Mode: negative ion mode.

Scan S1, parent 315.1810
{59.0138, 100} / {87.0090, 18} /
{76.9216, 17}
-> Ion formula C16H27O6-; adduct and structure open. RT = 27.9 min CE 30.
Fragment ions: 59.0138 = C2H3O2-; 87.0090 = C3H3O3-

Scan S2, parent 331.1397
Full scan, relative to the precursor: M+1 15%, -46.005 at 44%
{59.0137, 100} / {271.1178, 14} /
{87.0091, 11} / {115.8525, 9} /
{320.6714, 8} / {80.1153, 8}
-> Ion formula C15H23O8-; adduct and structure open. RT = 27.9 min CE 30.
Fragment ions: 59.0137 = C2H3O2-; 87.0091 = C3H3O3-; 271.1178 = C13H19O6- loss of C2H4O2

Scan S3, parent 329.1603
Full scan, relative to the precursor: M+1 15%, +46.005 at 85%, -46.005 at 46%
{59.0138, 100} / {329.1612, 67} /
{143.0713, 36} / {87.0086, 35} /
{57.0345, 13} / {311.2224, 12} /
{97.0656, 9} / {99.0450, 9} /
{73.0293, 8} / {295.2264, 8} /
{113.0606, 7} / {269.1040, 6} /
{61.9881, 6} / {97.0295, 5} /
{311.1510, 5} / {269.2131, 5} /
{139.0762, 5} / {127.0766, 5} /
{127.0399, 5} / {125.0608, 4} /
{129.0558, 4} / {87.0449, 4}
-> Ion formula C16H25O7-; adduct and structure open. RT = 27.8 min CE 30.
Fragment ions: 57.0345 = C3H5O-; 59.0138 = C2H3O2-; 73.0293 = C3H5O2-; 87.0086 = C3H3O3-; 87.0449 = C4H7O2-; 97.0295 = C5H5O2-; 97.0656 = C6H9O-; 99.0450 = C5H7O2-; 113.0606 = C6H9O2-; 125.0608 = C7H9O2-; 127.0399 = C6H7O3-; 127.0766 = C7H11O2-; 129.0558 = C6H9O3-; 139.0762 = C8H11O2-; 143.0713 = C7H11O3-; 269.1040 = C13H17O6- loss of C3H8O; 329.1612 = C16H25O7- (precursor)

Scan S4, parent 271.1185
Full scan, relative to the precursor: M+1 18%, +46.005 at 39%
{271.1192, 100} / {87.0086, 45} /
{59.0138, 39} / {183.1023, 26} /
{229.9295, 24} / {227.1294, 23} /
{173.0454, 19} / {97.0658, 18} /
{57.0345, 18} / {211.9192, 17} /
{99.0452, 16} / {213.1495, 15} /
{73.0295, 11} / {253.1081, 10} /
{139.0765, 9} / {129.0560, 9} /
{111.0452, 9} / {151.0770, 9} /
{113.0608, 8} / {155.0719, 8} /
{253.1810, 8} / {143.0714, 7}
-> Ion formula C13H19O6-; adduct and structure open. RT = 27.8 min CE 30.
Fragment ions: 57.0345 = C3H5O-; 59.0138 = C2H3O2-; 73.0295 = C3H5O2-; 87.0086 = C3H3O3-; 97.0658 = C6H9O-; 99.0452 = C5H7O2-; 111.0452 = C6H7O2-; 113.0608 = C6H9O2-; 129.0560 = C6H9O3-; 139.0765 = C8H11O2-; 143.0714 = C7H11O3-; 151.0770 = C9H11O2-; 155.0719 = C8H11O3-; 173.0454 = C7H9O5- loss of C6H10O; 183.1023 = C10H15O3- loss of C3H4O3; 227.1294 = C12H19O4- loss of CO2; 253.1081 = C13H17O5- loss of H2O; 271.1192 = C13H19O6- (precursor)

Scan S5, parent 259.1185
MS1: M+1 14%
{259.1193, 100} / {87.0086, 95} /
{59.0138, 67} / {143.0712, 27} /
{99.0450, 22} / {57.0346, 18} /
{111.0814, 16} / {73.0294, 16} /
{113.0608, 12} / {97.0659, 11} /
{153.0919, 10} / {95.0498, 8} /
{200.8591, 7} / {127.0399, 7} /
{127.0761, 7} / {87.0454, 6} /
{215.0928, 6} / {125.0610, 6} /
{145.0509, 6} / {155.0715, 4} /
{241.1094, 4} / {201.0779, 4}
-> Ion formula C12H19O6-; adduct and structure open. RT = 27.9 min CE 30.
Fragment ions: 57.0346 = C3H5O-; 59.0138 = C2H3O2-; 73.0294 = C3H5O2-; 87.0086 = C3H3O3-; 87.0454 = C4H7O2-; 95.0498 = C6H7O-; 97.0659 = C6H9O-; 99.0450 = C5H7O2-; 111.0814 = C7H11O-; 113.0608 = C6H9O2-; 125.0610 = C7H9O2-; 127.0399 = C6H7O3-; 127.0761 = C7H11O2-; 143.0712 = C7H11O3-; 145.0509 = C6H9O4-; 153.0919 = C9H13O2-; 155.0715 = C8H11O3-; 215.0928 = C10H15O5- loss of C2H4O; 259.1193 = C12H19O6- (precursor)

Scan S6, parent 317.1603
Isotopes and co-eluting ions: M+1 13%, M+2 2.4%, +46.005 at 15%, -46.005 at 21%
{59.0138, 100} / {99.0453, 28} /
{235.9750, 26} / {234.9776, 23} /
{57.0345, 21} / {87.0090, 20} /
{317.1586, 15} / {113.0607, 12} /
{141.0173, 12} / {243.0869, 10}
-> Best ion formula, uncertain: C15H25O7-. RT = 27.9 min CE 30.
Fragment ions: 57.0345 = C3H5O-; 59.0138 = C2H3O2-; 87.0090 = C3H3O3-; 99.0453 = C5H7O2-; 113.0607 = C6H9O2-; 243.0869 = C11H15O6- loss of C4H10O; 317.1586 = C15H25O7- (precursor)

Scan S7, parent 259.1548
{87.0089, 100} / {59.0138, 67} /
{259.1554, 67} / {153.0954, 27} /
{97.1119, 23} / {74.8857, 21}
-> Ion formula C13H23O5-; adduct and structure open. RT = 27.9 min CE 30.
Fragment ions: 59.0138 = C2H3O2-; 87.0089 = C3H3O3-; 259.1554 = C13H23O5- (precursor)

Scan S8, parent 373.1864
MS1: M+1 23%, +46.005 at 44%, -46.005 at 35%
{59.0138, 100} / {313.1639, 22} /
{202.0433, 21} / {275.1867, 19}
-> Ion formula C18H29O8-; adduct and structure open. RT = 27.8 min CE 30.
Fragment ions: 59.0138 = C2H3O2-; 275.1867 = C14H27O5- loss of C4H2O3

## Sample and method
Sample origin: Caenorhabditis elegans
Instrument: Thermo Orbitrap ID-X Tribrid
Sample: genotype: osm-8(dr170) mutant; material: whole worms (day 1 adults); time: day 1 adult; method: negative mode lipidomics, C18; medium: NGM plates with OP50, 51 mM NaCl; chromatography: Reversed phase; Thermo Accucore Vanquish C18+ UHPLC (100 x 2.1mm, 1.5um)
Title: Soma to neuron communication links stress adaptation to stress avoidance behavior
